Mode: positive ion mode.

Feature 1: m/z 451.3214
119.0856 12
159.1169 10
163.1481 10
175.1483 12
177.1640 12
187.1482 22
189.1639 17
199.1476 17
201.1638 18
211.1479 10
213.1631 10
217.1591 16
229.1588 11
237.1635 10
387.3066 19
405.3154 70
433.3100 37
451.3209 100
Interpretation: [M+H]+ of C30H42O3. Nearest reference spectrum Dysolenticin B, C1=C2C(CCC3(C)C(C4=CC(C=C(C)C)OC4=O)CCC23C)C2(C)CCC(=O)C(C)(C)C2C1; the fit is partial, so an isomer is as likely. Class: Lipids and lipid-like molecules > Prenol lipids. Retention 6.2 min.
Fragment ions: 119.0856 C9H11+; 159.1169 C12H15+; 163.1481 C12H19+; 175.1483 C13H19+; 177.1640 C13H21+; 187.1482 C14H19+; 189.1639 C14H21+; 199.1476 C15H19+; 201.1638 C15H21+; 211.1479 C16H19+; 213.1631 C16H21+; 217.1591 C15H21O+; 229.1588 C16H21O+; 237.1635 C18H21+; 405.3154 C29H41O+ (loss of CH2O2); 433.3100 C30H41O2+ (loss of H2O); 451.3209 precursor

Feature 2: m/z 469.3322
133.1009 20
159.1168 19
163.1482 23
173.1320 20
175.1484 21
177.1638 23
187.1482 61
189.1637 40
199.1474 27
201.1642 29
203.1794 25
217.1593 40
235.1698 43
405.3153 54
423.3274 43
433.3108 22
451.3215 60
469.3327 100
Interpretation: Composition C30H45O4+; not identified further. Retention 6.2 min.
Fragment ions: 133.1009 C10H13+; 159.1168 C12H15+; 163.1482 C12H19+; 173.1320 C13H17+; 175.1484 C13H19+; 177.1638 C13H21+; 187.1482 C14H19+; 189.1637 C14H21+; 199.1474 C15H19+; 201.1642 C15H21+; 203.1794 C15H23+; 217.1593 C15H21O+; 235.1698 C15H23O2+; 405.3153 C29H41O+ (loss of CH2O2 + H2O); 423.3274 C29H43O2+ (loss of CH2O2); 433.3108 C30H41O2+ (loss of 2 H2O); 451.3215 C30H43O3+ (loss of H2O); 469.3327 precursor

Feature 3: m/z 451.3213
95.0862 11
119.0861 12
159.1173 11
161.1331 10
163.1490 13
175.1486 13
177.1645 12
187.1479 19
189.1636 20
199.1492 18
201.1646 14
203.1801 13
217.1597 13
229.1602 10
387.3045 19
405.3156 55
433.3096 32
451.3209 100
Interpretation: C30H42O3, [M+H]+: Dysolenticin B or an isomer (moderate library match). CC(C)=CC1C=C(C2CCC3(C)C4=CCC5C(C)(C)C(=O)CCC5(C)C4CCC23C)C(=O)O1 May be an in-source fragment of scan 2. Retention 6.2 min.
Fragment ions: 119.0861 C9H11+; 159.1173 C12H15+; 161.1331 C12H17+; 163.1490 C12H19+; 175.1486 C13H19+; 177.1645 C13H21+; 187.1479 C14H19+; 189.1636 C14H21+; 199.1492 C15H19+; 201.1646 C15H21+; 203.1801 C15H23+; 217.1597 C15H21O+; 387.3045 C29H39+ (loss of CH2O2 + H2O); 405.3156 C29H41O+ (loss of CH2O2); 433.3096 C30H41O2+ (loss of H2O); 451.3209 precursor

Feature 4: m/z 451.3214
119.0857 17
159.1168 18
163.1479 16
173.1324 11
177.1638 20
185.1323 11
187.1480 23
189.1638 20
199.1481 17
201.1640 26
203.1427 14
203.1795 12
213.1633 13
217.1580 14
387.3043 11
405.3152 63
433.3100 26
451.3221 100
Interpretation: Level 3: C30H42O3 | [M+H]+ | Dysolenticin B or isomer | CC(C)=CC1C=C(C2CCC3(C)C4=CCC5C(C)(C)C(=O)CCC5(C)C4CCC23C)C(=O)O1. Belongs to Lipids and lipid-like molecules > Prenol lipids. Co-elutes with scan 2, which gives this ion as a fragment: possibly formed in the source. Retention 6.2 min.
Fragment ions: 119.0857 C9H11+; 159.1168 C12H15+; 163.1479 C12H19+; 173.1324 C13H17+; 177.1638 C13H21+; 185.1323 C14H17+; 187.1480 C14H19+; 189.1638 C14H21+; 199.1481 C15H19+; 201.1640 C15H21+; 203.1795 C15H23+; 213.1633 C16H21+; 217.1580 C15H21O+; 387.3043 C29H39+ (loss of CH2O2 + H2O); 405.3152 C29H41O+ (loss of CH2O2); 433.3100 C30H41O2+ (loss of H2O); 451.3221 precursor

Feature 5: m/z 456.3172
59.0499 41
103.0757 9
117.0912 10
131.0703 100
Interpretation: Likely formula C21H42O9 ([M+NH4]+, ion C21H46NO9+). Class: Organooxygen compounds. Retention 6.2 min.
Fragment ions: 59.0499 C3H7O+; 103.0757 C5H11O2+; 117.0912 C6H13O2+; 131.0703 C6H11O3+
Structure candidates for C21H42O9 [M+NH4]+, most likely first: CC(O)COC(C)COC(C)COC(C)COC(C)COC(C)COC(C)C(=O)O (in silico), p=15%; CC(O)COC(C)COC(C)COC(C)COC(C)COC(C)COCCC(=O)O, p=5%; none of these, p=80%

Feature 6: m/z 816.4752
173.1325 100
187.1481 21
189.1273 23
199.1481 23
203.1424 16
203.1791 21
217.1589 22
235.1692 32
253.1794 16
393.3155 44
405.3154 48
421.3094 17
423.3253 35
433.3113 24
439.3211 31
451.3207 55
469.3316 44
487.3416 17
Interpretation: Likely formula C41H66O15 ([M+NH4]+, ion C41H70NO15+). Class: Prenol lipids. Retention 6.3 min.
Fragment ions: 173.1325 C13H17+; 187.1481 C14H19+; 189.1273 C13H17O+; 199.1481 C15H19+; 203.1424 C14H19O+; 203.1791 C15H23+; 217.1589 C15H21O+; 235.1692 C15H23O2+; 253.1794 C15H25O3+; 393.3155 C28H41O+; 405.3154 C29H41O+; 421.3094 C29H41O2+; 423.3253 C29H43O2+; 433.3113 C30H41O2+; 439.3211 C29H43O3+; 469.3316 C30H45O4+; 487.3416 C30H47O5+

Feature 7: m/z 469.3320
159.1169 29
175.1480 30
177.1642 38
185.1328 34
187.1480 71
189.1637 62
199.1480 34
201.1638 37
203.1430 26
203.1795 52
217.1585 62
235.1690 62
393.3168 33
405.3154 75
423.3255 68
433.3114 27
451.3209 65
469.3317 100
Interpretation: Composition C30H45O4+; not identified further. Class: Prenol lipids. Retention 6.3 min.
Fragment ions: 159.1169 C12H15+; 175.1480 C13H19+; 177.1642 C13H21+; 185.1328 C14H17+; 187.1480 C14H19+; 189.1637 C14H21+; 199.1480 C15H19+; 201.1638 C15H21+; 203.1430 C14H19O+; 203.1795 C15H23+; 217.1585 C15H21O+; 235.1690 C15H23O2+; 393.3168 C28H41O+ (loss of C2H4O3); 405.3154 C29H41O+ (loss of CH2O2 + H2O); 423.3255 C29H43O2+ (loss of CH2O2); 433.3114 C30H41O2+ (loss of 2 H2O); 451.3209 C30H43O3+ (loss of H2O); 469.3317 precursor

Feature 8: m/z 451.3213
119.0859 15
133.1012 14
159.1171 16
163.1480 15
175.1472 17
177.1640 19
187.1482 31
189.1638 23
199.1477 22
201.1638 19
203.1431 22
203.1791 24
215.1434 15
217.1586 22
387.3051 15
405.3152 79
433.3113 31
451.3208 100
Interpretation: Level 3: C30H42O3 | [M+H]+ | Dysolenticin B or isomer | CC(C)=CC1C=C(C2CCC3(C)C4=CCC5C(C)(C)C(=O)CCC5(C)C4CCC23C)C(=O)O1. Class: Prenol lipids. Possibly an in-source product of scan 2. Retention 6.3 min.
Fragment ions: 119.0859 C9H11+; 133.1012 C10H13+; 159.1171 C12H15+; 163.1480 C12H19+; 177.1640 C13H21+; 187.1482 C14H19+; 189.1638 C14H21+; 199.1477 C15H19+; 201.1638 C15H21+; 203.1791 C15H23+; 217.1586 C15H21O+; 387.3051 C29H39+ (loss of CH2O2 + H2O); 405.3152 C29H41O+ (loss of CH2O2); 433.3113 C30H41O2+ (loss of H2O); 451.3208 precursor

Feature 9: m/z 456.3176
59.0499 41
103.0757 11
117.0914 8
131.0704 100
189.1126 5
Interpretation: Likely formula C21H42O9 ([M+NH4]+, ion C21H46NO9+). Retention 6.3 min.
Fragment ions: 59.0499 C3H7O+; 103.0757 C5H11O2+; 117.0914 C6H13O2+; 131.0704 C6H11O3+; 189.1126 C9H17O4+
Structure candidates for C21H42O9 [M+NH4]+, most likely first: CC(O)COC(C)COC(C)COC(C)COC(C)COC(C)COC(C)C(=O)O (in silico), p=15%; CC(O)COC(C)COC(C)COC(C)COC(C)COC(C)COCCC(=O)O, p=5%; none of these, p=80%

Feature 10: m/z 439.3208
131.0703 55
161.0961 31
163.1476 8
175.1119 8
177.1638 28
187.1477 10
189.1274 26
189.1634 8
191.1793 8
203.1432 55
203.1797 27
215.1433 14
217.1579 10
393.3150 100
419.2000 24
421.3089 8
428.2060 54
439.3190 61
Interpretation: Composition C29H43O3+; not identified further. Retention 6.3 min.
Fragment ions: 131.0703 C6H11O3+; 161.0961 C11H13O+; 163.1476 C12H19+; 175.1119 C12H15O+; 177.1638 C13H21+; 187.1477 C14H19+; 189.1274 C13H17O+; 189.1634 C14H21+; 191.1793 C14H23+; 203.1432 C14H19O+; 203.1797 C15H23+; 215.1433 C15H19O+; 393.3150 C28H41O+ (loss of CH2O2); 439.3190 precursor

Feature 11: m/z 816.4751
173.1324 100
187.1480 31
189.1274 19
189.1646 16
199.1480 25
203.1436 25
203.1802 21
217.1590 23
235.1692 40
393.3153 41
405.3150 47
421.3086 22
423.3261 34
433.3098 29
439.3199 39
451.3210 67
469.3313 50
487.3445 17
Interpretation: Likely formula C41H66O15 ([M+NH4]+, ion C41H70NO15+). Class: Prenol lipids. Retention 6.3 min.
Fragment ions: 173.1324 C13H17+; 187.1480 C14H19+; 189.1274 C13H17O+; 189.1646 C14H21+; 199.1480 C15H19+; 203.1436 C14H19O+; 203.1802 C15H23+; 217.1590 C15H21O+; 235.1692 C15H23O2+; 393.3153 C28H41O+; 405.3150 C29H41O+; 423.3261 C29H43O2+; 433.3098 C30H41O2+; 439.3199 C29H43O3+; 469.3313 C30H45O4+

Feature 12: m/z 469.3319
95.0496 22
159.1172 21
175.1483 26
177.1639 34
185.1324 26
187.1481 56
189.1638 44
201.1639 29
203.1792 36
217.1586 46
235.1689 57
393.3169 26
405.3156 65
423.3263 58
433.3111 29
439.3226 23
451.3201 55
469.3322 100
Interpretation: Composition C30H45O4+; not identified further. Class: Prenol lipids. Retention 6.3 min.
Fragment ions: 95.0496 C6H7O+; 159.1172 C12H15+; 175.1483 C13H19+; 177.1639 C13H21+; 185.1324 C14H17+; 187.1481 C14H19+; 189.1638 C14H21+; 201.1639 C15H21+; 203.1792 C15H23+; 217.1586 C15H21O+; 235.1689 C15H23O2+; 393.3169 C28H41O+ (loss of C2H4O3); 405.3156 C29H41O+ (loss of CH2O2 + H2O); 423.3263 C29H43O2+ (loss of CH2O2); 433.3111 C30H41O2+ (loss of 2 H2O); 439.3226 C29H43O3+ (loss of CH2O); 451.3201 C30H43O3+ (loss of H2O); 469.3322 precursor

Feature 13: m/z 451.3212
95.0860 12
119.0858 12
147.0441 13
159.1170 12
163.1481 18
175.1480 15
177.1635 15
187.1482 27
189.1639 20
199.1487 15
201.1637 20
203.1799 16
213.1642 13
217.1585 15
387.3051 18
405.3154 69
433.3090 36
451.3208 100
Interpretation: Composition C30H43O3+; not identified further. Class: Prenol lipids. Retention 6.3 min.
Fragment ions: 95.0860 C7H11+; 119.0858 C9H11+; 147.0441 C9H7O2+; 159.1170 C12H15+; 163.1481 C12H19+; 175.1480 C13H19+; 177.1635 C13H21+; 187.1482 C14H19+; 189.1639 C14H21+; 199.1487 C15H19+; 201.1637 C15H21+; 203.1799 C15H23+; 213.1642 C16H21+; 217.1585 C15H21O+; 387.3051 C29H39+ (loss of CH2O2 + H2O); 405.3154 C29H41O+ (loss of CH2O2); 451.3208 precursor

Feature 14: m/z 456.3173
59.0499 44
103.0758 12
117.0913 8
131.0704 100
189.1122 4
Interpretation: Likely formula C21H42O9 ([M+NH4]+, ion C21H46NO9+). Class: Organooxygen compounds. Retention 6.3 min.
Fragment ions: 59.0499 C3H7O+; 103.0758 C5H11O2+; 117.0913 C6H13O2+; 131.0704 C6H11O3+; 189.1122 C9H17O4+
Structure candidates for C21H42O9 [M+NH4]+, most likely first: CC(O)COC(C)COC(C)COC(C)COC(C)COC(C)COC(C)C(=O)O (in silico), p=15%; CC(O)COC(C)COC(C)COC(C)COC(C)COC(C)COCCC(=O)O, p=5%; none of these, p=80%

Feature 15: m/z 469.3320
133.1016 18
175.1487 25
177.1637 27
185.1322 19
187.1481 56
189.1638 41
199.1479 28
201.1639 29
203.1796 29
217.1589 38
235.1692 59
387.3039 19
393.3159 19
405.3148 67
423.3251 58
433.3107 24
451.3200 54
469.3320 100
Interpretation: Composition C30H45O4+; not identified further. Class: Prenol lipids. Retention 6.3 min.
Fragment ions: 133.1016 C10H13+; 175.1487 C13H19+; 177.1637 C13H21+; 185.1322 C14H17+; 187.1481 C14H19+; 189.1638 C14H21+; 199.1479 C15H19+; 201.1639 C15H21+; 203.1796 C15H23+; 217.1589 C15H21O+; 235.1692 C15H23O2+; 387.3039 C29H39+ (loss of CH6O4); 393.3159 C28H41O+ (loss of C2H4O3); 405.3148 C29H41O+ (loss of CH2O2 + H2O); 423.3251 C29H43O2+ (loss of CH2O2); 433.3107 C30H41O2+ (loss of 2 H2O); 451.3200 C30H43O3+ (loss of H2O); 469.3320 precursor

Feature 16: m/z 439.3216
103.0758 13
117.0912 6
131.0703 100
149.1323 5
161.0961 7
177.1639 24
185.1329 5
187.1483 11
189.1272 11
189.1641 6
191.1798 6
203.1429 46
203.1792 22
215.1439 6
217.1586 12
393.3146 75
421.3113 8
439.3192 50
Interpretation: Composition C29H43O3+; not identified further. Retention 6.3 min.
Fragment ions: 103.0758 C5H11O2+; 117.0912 C6H13O2+; 131.0703 C6H11O3+; 149.1323 C11H17+; 161.0961 C11H13O+; 177.1639 C13H21+; 185.1329 C14H17+; 187.1483 C14H19+; 189.1272 C13H17O+; 189.1641 C14H21+; 191.1798 C14H23+; 203.1429 C14H19O+; 203.1792 C15H23+; 215.1439 C15H19O+; 217.1586 C15H21O+; 393.3146 C28H41O+ (loss of CH2O2); 421.3113 C29H41O2+ (loss of H2O); 439.3192 precursor

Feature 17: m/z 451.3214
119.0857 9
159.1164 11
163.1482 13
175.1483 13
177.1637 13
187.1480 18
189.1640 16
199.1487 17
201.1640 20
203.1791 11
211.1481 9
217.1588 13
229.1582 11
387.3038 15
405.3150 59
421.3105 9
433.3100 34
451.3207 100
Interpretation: Composition C30H43O3+; not identified further. Class: Prenol lipids. Retention 6.3 min.
Fragment ions: 119.0857 C9H11+; 159.1164 C12H15+; 163.1482 C12H19+; 175.1483 C13H19+; 177.1637 C13H21+; 187.1480 C14H19+; 189.1640 C14H21+; 199.1487 C15H19+; 201.1640 C15H21+; 203.1791 C15H23+; 211.1481 C16H19+; 217.1588 C15H21O+; 229.1582 C16H21O+; 387.3038 C29H39+ (loss of CH2O2 + H2O); 405.3150 C29H41O+ (loss of CH2O2); 421.3105 C29H41O2+ (loss of CH2O); 433.3100 C30H41O2+ (loss of H2O); 451.3207 precursor

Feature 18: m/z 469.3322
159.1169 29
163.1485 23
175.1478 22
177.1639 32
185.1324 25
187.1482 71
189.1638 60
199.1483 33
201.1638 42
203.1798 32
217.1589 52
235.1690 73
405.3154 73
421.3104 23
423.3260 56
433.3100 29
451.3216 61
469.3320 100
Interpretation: Composition C30H45O4+; not identified further. Class: Prenol lipids. Retention 6.3 min.
Fragment ions: 159.1169 C12H15+; 163.1485 C12H19+; 175.1478 C13H19+; 177.1639 C13H21+; 185.1324 C14H17+; 187.1482 C14H19+; 189.1638 C14H21+; 199.1483 C15H19+; 201.1638 C15H21+; 203.1798 C15H23+; 217.1589 C15H21O+; 235.1690 C15H23O2+; 405.3154 C29H41O+ (loss of CH2O2 + H2O); 421.3104 C29H41O2+ (loss of CH4O2); 423.3260 C29H43O2+ (loss of CH2O2); 433.3100 C30H41O2+ (loss of 2 H2O); 451.3216 C30H43O3+ (loss of H2O); 469.3320 precursor

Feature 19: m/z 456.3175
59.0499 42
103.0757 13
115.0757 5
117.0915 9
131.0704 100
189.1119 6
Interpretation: Likely formula C21H42O9 ([M+NH4]+, ion C21H46NO9+). Class: Organooxygen compounds. Retention 6.3 min.
Fragment ions: 59.0499 C3H7O+; 103.0757 C5H11O2+; 115.0757 C6H11O2+; 117.0915 C6H13O2+; 131.0704 C6H11O3+; 189.1119 C9H17O4+
Structure candidates for C21H42O9 [M+NH4]+, most likely first: CC(O)COC(C)COC(C)COC(C)COC(C)COC(C)COC(C)C(=O)O (in silico), p=15%; CC(O)COC(C)COC(C)COC(C)COC(C)COC(C)COCCC(=O)O, p=5%; none of these, p=80%

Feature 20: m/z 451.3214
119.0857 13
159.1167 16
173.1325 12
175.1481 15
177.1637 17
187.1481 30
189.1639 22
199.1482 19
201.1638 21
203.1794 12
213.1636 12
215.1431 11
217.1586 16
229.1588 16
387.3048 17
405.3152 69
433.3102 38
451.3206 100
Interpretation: Formula C30H42O3, ion [M+H]+. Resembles Dysolenticin B (CC(C)=CC1C=C(C2CCC3(C)C4=CCC5C(C)(C)C(=O)CCC5(C)C4CCC23C)C(=O)O1) but not peak for peak; possibly an isomer. Possibly an in-source product of scan 15. Retention 6.3 min.
Fragment ions: 119.0857 C9H11+; 159.1167 C12H15+; 173.1325 C13H17+; 175.1481 C13H19+; 177.1637 C13H21+; 187.1481 C14H19+; 189.1639 C14H21+; 199.1482 C15H19+; 201.1638 C15H21+; 203.1794 C15H23+; 213.1636 C16H21+; 217.1586 C15H21O+; 229.1588 C16H21O+; 387.3048 C29H39+ (loss of CH2O2 + H2O); 405.3152 C29H41O+ (loss of CH2O2); 433.3102 C30H41O2+ (loss of H2O); 451.3206 precursor

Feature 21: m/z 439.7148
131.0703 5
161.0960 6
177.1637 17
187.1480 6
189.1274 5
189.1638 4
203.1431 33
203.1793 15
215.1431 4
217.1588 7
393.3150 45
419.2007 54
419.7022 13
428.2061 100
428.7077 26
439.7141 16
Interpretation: Not annotated. Retention 6.3 min.

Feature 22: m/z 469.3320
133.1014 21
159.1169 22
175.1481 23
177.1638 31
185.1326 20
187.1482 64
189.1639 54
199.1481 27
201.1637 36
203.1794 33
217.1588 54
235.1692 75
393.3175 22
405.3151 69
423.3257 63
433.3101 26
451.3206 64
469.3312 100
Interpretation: Composition C30H45O4+; not identified further. Class: Prenol lipids. Retention 6.3 min.
Fragment ions: 133.1014 C10H13+; 159.1169 C12H15+; 175.1481 C13H19+; 177.1638 C13H21+; 185.1326 C14H17+; 187.1482 C14H19+; 189.1639 C14H21+; 199.1481 C15H19+; 201.1637 C15H21+; 203.1794 C15H23+; 217.1588 C15H21O+; 235.1692 C15H23O2+; 405.3151 C29H41O+ (loss of CH2O2 + H2O); 423.3257 C29H43O2+ (loss of CH2O2); 433.3101 C30H41O2+ (loss of 2 H2O); 451.3206 C30H43O3+ (loss of H2O); 469.3312 precursor

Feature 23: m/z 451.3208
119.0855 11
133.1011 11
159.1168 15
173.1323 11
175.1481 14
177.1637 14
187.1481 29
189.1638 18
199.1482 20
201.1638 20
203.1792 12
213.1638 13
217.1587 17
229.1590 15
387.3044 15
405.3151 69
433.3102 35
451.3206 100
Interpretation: Tentative: Dysolenticin B (C30H42O3, [M+H]+), C12(C)CCC(C3=CC(C=C(C)C)OC3=O)C1(C)CCC1C2=CCC2C(C)(C)C(=O)CCC12C, or a close isomer. Co-elutes with scan 18, which gives this ion as a fragment: possibly formed in the source. Retention 6.3 min.
Fragment ions: 119.0855 C9H11+; 133.1011 C10H13+; 159.1168 C12H15+; 173.1323 C13H17+; 175.1481 C13H19+; 177.1637 C13H21+; 187.1481 C14H19+; 189.1638 C14H21+; 199.1482 C15H19+; 201.1638 C15H21+; 203.1792 C15H23+; 213.1638 C16H21+; 217.1587 C15H21O+; 229.1590 C16H21O+; 387.3044 C29H39+ (loss of CH2O2 + H2O); 405.3151 C29H41O+ (loss of CH2O2); 433.3102 C30H41O2+ (loss of H2O); 451.3206 precursor

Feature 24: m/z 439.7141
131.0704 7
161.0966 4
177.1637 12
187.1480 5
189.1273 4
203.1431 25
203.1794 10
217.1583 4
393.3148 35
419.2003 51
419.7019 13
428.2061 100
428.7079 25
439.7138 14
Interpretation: No annotation. Retention 6.4 min.

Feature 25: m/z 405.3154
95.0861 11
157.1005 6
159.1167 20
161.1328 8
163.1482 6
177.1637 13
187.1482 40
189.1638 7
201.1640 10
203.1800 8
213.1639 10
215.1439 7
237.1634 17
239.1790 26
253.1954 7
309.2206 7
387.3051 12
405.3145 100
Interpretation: Composition C29H41O+; not identified further. Retention 6.4 min.
Fragment ions: 95.0861 C7H11+; 157.1005 C12H13+; 159.1167 C12H15+; 161.1328 C12H17+; 163.1482 C12H19+; 177.1637 C13H21+; 187.1482 C14H19+; 189.1638 C14H21+; 201.1640 C15H21+; 203.1800 C15H23+; 213.1639 C16H21+; 215.1439 C15H19O+; 237.1634 C18H21+; 239.1790 C18H23+; 253.1954 C19H25+; 309.2206 C22H29O+ (loss of C7H12); 387.3051 C29H39+ (loss of H2O); 405.3145 precursor

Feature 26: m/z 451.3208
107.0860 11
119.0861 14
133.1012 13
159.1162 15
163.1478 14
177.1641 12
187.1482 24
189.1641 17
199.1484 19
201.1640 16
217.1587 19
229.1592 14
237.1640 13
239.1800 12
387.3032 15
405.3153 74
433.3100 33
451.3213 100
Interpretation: Formula C30H42O3, ion [M+H]+. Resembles Dysolenticin B (CC(C)=CC1C=C(C2CCC3(C)C4=CCC5C(C)(C)C(=O)CCC5(C)C4CCC23C)C(=O)O1) but not peak for peak; possibly an isomer. Possibly an in-source product of scan 22. Retention 6.4 min.
Fragment ions: 107.0860 C8H11+; 119.0861 C9H11+; 133.1012 C10H13+; 159.1162 C12H15+; 163.1478 C12H19+; 177.1641 C13H21+; 187.1482 C14H19+; 189.1641 C14H21+; 199.1484 C15H19+; 201.1640 C15H21+; 217.1587 C15H21O+; 229.1592 C16H21O+; 237.1640 C18H21+; 239.1800 C18H23+; 405.3153 C29H41O+ (loss of CH2O2); 433.3100 C30H41O2+ (loss of H2O); 451.3213 precursor

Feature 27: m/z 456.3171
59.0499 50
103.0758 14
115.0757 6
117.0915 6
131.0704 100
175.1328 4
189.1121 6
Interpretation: Likely formula C21H42O9 ([M+NH4]+, ion C21H46NO9+). Class: Organooxygen compounds. Retention 6.4 min.
Fragment ions: 59.0499 C3H7O+; 103.0758 C5H11O2+; 115.0757 C6H11O2+; 117.0915 C6H13O2+; 131.0704 C6H11O3+; 175.1328 C9H19O3+; 189.1121 C9H17O4+
Structure candidates for C21H42O9 [M+NH4]+, most likely first: CC(O)COC(C)COC(C)COC(C)COC(C)COC(C)COC(C)C(=O)O (in silico), p=15%; CC(O)COC(C)COC(C)COC(C)COC(C)COC(C)COCCC(=O)O, p=5%; none of these, p=80%

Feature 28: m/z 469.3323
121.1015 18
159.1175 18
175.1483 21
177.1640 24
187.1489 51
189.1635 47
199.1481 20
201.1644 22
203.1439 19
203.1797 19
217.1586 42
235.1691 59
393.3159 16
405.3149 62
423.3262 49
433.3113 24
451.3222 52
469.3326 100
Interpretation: Composition C30H45O4+; not identified further. Class: Prenol lipids. Retention 6.4 min.
Fragment ions: 121.1015 C9H13+; 159.1175 C12H15+; 175.1483 C13H19+; 177.1640 C13H21+; 187.1489 C14H19+; 189.1635 C14H21+; 199.1481 C15H19+; 201.1644 C15H21+; 203.1439 C14H19O+; 203.1797 C15H23+; 217.1586 C15H21O+; 235.1691 C15H23O2+; 393.3159 C28H41O+ (loss of C2H4O3); 405.3149 C29H41O+ (loss of CH2O2 + H2O); 423.3262 C29H43O2+ (loss of CH2O2); 433.3113 C30H41O2+ (loss of 2 H2O); 451.3222 C30H43O3+ (loss of H2O); 469.3326 precursor

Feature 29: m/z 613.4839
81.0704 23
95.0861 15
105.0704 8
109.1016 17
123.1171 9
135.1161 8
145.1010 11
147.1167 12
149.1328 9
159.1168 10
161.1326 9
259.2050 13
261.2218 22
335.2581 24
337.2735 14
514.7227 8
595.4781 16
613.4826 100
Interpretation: Likely formula C39H64O5 ([M+H]+, ion C39H65O5+). Retention 6.4 min.
Fragment ions: 81.0704 C6H9+; 95.0861 C7H11+; 105.0704 C8H9+; 109.1016 C8H13+; 123.1171 C9H15+; 135.1161 C10H15+; 145.1010 C11H13+; 147.1167 C11H15+; 149.1328 C11H17+; 159.1168 C12H15+; 161.1326 C12H17+; 259.2050 C18H27O+; 261.2218 C18H29O+; 335.2581 C21H35O3+; 337.2735 C21H37O3+; 613.4826 precursor

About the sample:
Species: Synsepalum dulcificum
Instrument: Orbitrap Fusion
Setting: botanical garden, adult live plants
Material: leaf
Title: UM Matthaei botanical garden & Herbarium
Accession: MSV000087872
